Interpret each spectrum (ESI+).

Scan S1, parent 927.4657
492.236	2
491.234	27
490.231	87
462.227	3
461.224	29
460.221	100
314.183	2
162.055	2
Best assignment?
Not annotated. Elutes at 153 s.

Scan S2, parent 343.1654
343.165	4	C19H23N2O4+ precursor
283.144	3
197.100	7
196.097	54	C10H14NO3+
180.074	3
179.070	28	C10H11O3+
147.044	3
137.079	3
137.060	8	C8H9O2+
136.076	27	C8H10NO+
121.084	10
120.081	100	C8H10N+
119.049	3
103.054	2
Annotation?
Likely formula C19H22N2O4 ([M+H]+, ion C19H23N2O4+). Elutes at 152 s.
Chance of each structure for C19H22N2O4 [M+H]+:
  COC(=O)C(Cc1ccc(O)cc1)NC(=O)C(N)Cc1ccccc1 (in silico): 0.19
  something else: 0.81

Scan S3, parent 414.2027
219.113	11	C12H15N2O2+
197.100	8
196.097	65	C10H14NO3+
192.121	7
191.118	53	C11H15N2O+
180.074	7
179.070	40	C10H11O3+
147.044	10	C9H7O2+
137.079	6
137.060	13	C8H9O2+
136.076	43	C8H10NO+
121.084	9
120.081	100	C8H10N+
86.096	10	C5H12N+
Identity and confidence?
Likely formula C22H27N3O5 ([M+H]+, ion C22H28N3O5+). Elutes at 160 s.
Chance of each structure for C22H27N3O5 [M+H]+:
  COC(=O)C(Cc1ccc(O)cc1)NC(=O)C(Cc1ccccc1)NC(=O)C(C)N (in silico): 0.16
  something else: 0.84

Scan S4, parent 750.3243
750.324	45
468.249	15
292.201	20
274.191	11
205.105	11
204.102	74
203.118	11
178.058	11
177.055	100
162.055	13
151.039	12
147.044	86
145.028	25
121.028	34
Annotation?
No confident match or formula. Elutes at 158 s.

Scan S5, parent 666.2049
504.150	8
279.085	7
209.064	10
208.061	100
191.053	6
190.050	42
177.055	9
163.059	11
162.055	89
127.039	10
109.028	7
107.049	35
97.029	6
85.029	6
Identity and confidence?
No annotation. Elutes at 142 s.

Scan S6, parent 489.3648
246.189	12
245.186	74	C12H25N2O3+
213.161	3
185.165	6	C10H21N2O+
147.121	9
147.044	3
146.118	100	C7H16NO2+
140.068	3
136.076	3
133.086	3
132.102	6	C6H14NO2+
103.039	5	C4H7O3+
89.060	3
86.097	41	C5H12N+
Best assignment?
Ion formula C24H49N4O6+; adduct and structure open. Class: Carboxylic acids and derivatives. Elutes at 135 s.

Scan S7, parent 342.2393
342.239	22	C17H32N3O4+ precursor
301.152	38
244.174	17
243.170	100	C12H23N2O3+ loss of C5H9NO
230.158	13
229.155	92	C11H21N2O3+
213.160	14	C11H21N2O2+
211.144	18	C11H19N2O2+
197.128	17	C10H17N2O2+
185.165	34	C10H21N2O+
183.149	20	C10H19N2O+
169.133	21	C9H17N2O+
121.028	12	C7H5O2+
86.097	54	C5H12N+
Which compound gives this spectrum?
Likely formula C17H31N3O4 ([M+H]+, ion C17H32N3O4+). Elutes at 148 s.

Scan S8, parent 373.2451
355.234	24	C17H31N4O4+ loss of H2O
228.134	13	C10H18N3O3+
210.124	34	C10H16N3O2+
200.139	45	C9H18N3O2+
184.117	9
183.131	11
183.113	77	C9H15N2O2+
182.129	100	C9H16N3O+
155.118	13	C8H15N2O+
146.118	90	C7H16NO2+
138.091	12	C8H12NO+
86.097	84	C5H12N+
84.045	11	C4H6NO+
83.061	17	C4H7N2+
Identity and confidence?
Likely formula C17H32N4O5 ([M+H]+, ion C17H33N4O5+). Class: Polypeptides. Elutes at 140 s.

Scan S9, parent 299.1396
299.139	100	C12H24N2NaO3S+ precursor
216.125	1
202.110	2
193.141	4
188.070	2
177.057	2	C7H13O3S+
143.118	8	C7H15N2O+
130.086	37	C6H12NO2+
123.117	2	C9H15+
116.072	1
109.029	1
102.091	3	C5H12NO+
86.097	13	C5H12N+
84.081	3	C5H10N+
Best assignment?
Likely formula C12H24N2O3S ([M+Na]+, ion C12H24N2NaO3S+). This ion alone may not settle the call. Elutes at 136 s.

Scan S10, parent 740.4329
740.433	100	C39H56F2N7O5+ precursor
722.424	4	C39H54F2N7O4+ loss of H2O
697.421	3	C38H55F2N6O4+ loss of HNCO
696.405	8	C37H52F2N7O4+ loss of C2H4O
579.361	5
528.279	3	C28H36F2N5O3+
484.262	3
460.289	4
355.205	5
354.200	48
349.221	9
324.189	8
162.055	7	C9H8NO2+
140.068	7
Best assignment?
Ion C39H56F2N7O5+; neutral C39H55F2N7O5, RDBE 15; structure open. Elutes at 143 s.

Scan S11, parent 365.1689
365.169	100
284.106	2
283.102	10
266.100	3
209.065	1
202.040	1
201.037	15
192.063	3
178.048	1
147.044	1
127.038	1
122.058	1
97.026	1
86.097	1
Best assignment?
No confident match or formula. Elutes at 138 s.

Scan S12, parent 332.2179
201.123	3
188.111	2
187.108	21	C8H15N2O3+
173.129	17	C8H17N2O2+
164.074	3
162.055	4
160.117	9
159.113	100	C7H15N2O2+
147.121	4
146.118	50	C7H16NO2+
132.102	7	C6H14NO2+
114.091	9	C6H12NO+
87.055	10	C3H7N2O+
86.097	38	C5H12N+
Identity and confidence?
Likely formula C15H29N3O5 ([M+H]+, ion C15H30N3O5+). Elutes at 142 s.

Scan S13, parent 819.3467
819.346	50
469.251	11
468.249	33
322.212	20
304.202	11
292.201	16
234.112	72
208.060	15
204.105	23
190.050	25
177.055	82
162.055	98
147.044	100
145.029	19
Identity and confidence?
Unknown. Elutes at 157 s.

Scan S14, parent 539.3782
282.186	18
281.183	100
281.140	4
237.115	3
219.104	1
204.104	2
177.057	3
162.055	6	C9H8NO2+
147.044	5	C9H7O2+
137.061	1
127.040	3
120.082	3
109.029	2
86.097	4
Annotation?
Ion formula C26H52N4NaO6+; adduct and structure open. This ion alone may not settle the call. Elutes at 159 s.

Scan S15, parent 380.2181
201.123	22	C9H17N2O3+
181.105	6
180.102	57	C10H14NO2+
177.055	13	C10H9O3+
174.132	10
173.129	100	C8H17N2O2+
147.044	3
136.076	4	C8H10NO+
129.102	7	C6H13N2O+
128.107	9	C7H14NO+
121.084	4
120.081	43	C8H10N+
101.071	15	C4H9N2O+
86.096	4	C5H12N+
Annotation?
Likely formula C19H29N3O5 ([M+H]+, ion C19H30N3O5+). Elutes at 157 s.

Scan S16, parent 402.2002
402.200	100	C19H29N3NaO5+ precursor
359.177	15
358.174	65	C17H25N3NaO4+ loss of C2H4O
302.154	8
301.152	34	C15H22N2NaO3+
292.206	5
204.102	7	C12H14NO2+
177.055	6	C10H9O3+
162.055	20	C9H8NO2+
147.046	6
120.081	7	C8H10N+
119.051	5
109.030	4
86.096	13	C5H12N+
Annotation?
Likely formula C19H29N3O5 ([M+Na]+, ion C19H29N3NaO5+). This ion alone may not settle the call. Elutes at 157 s.

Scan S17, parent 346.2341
201.123	24	C9H17N2O3+
187.144	5	C9H19N2O2+
185.129	3
174.132	10
173.128	100	C8H17N2O2+
164.074	17
157.134	12	C8H17N2O+
147.047	5
146.118	29	C7H16NO2+
129.102	6	C6H13N2O+
128.107	8	C7H14NO+
104.053	6
101.071	16	C4H9N2O+
86.097	30	C5H12N+
Identity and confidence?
Likely formula C16H31N3O5 ([M+H]+, ion C16H32N3O5+). Elutes at 146 s.

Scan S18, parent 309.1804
309.180	5	C16H25N2O4+ precursor
249.160	3	C14H21N2O2+ loss of C2H4O2
147.121	2
147.044	3	C9H7O2+
146.118	25	C7H16NO2+
144.102	2	C7H14NO2+
137.079	10
136.076	100	C8H10NO+
119.049	7	C8H7O+
91.054	5	C7H7+
88.039	2
86.096	16	C5H12N+
Annotation?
Level 3: related to the [M+H]+ ion of H-Tyr-Leu-OH, CC(C)CC(NC(=O)C(N)Cc1ccc(O)cc1)C(=O)O, with +CH2 (+14.0157 Da). Formula C16H24N2O4, [M+H]+. Most simply one more CH2 (methylated form or homolog), position undetermined. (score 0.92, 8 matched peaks). Elutes at 145 s.

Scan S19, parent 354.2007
354.200	100	C15H29N3NaO5+ precursor
325.193	3
324.189	15	C14H27N3NaO4+ loss of CH2O
268.170	2
268.012	2
267.168	11	C12H24N2NaO3+ loss of C3H5NO2
175.112	1	C12H15O+
147.044	1	C9H7O2+
133.101	4	C10H13+
127.039	2	C6H7O3+
110.071	2	C5H8N3+
105.018	1	C3H5O4+
86.097	3	C5H12N+
85.029	2	C4H5O2+
Annotation?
Likely formula C15H29N3O5 ([M+Na]+, ion C15H29N3NaO5+). This ion alone may not settle the call. Elutes at 143 s.

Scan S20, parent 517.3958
260.205	13
259.201	68	C13H27N2O3+
207.068	2
199.180	5	C11H23N2O+
185.058	3
177.057	2
162.055	5	C9H8NO2+
159.094	3
147.121	6
146.118	66	C7H16NO2+
90.056	3
87.100	5
86.097	100	C5H12N+
85.028	4	C4H5O2+
Annotation?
Ion formula C26H53N4O6+; adduct and structure open. Class: Carboxylic acids and derivatives. Elutes at 159 s.

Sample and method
Source: Zea mays
Instrument: Q-Exactive
Preparation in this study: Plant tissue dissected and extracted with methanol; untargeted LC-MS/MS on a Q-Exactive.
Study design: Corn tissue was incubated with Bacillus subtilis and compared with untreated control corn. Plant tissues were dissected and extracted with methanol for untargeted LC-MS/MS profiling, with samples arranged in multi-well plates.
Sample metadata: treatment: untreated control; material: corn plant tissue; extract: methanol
Study: Corn-Bacillus Interaction V
Accession: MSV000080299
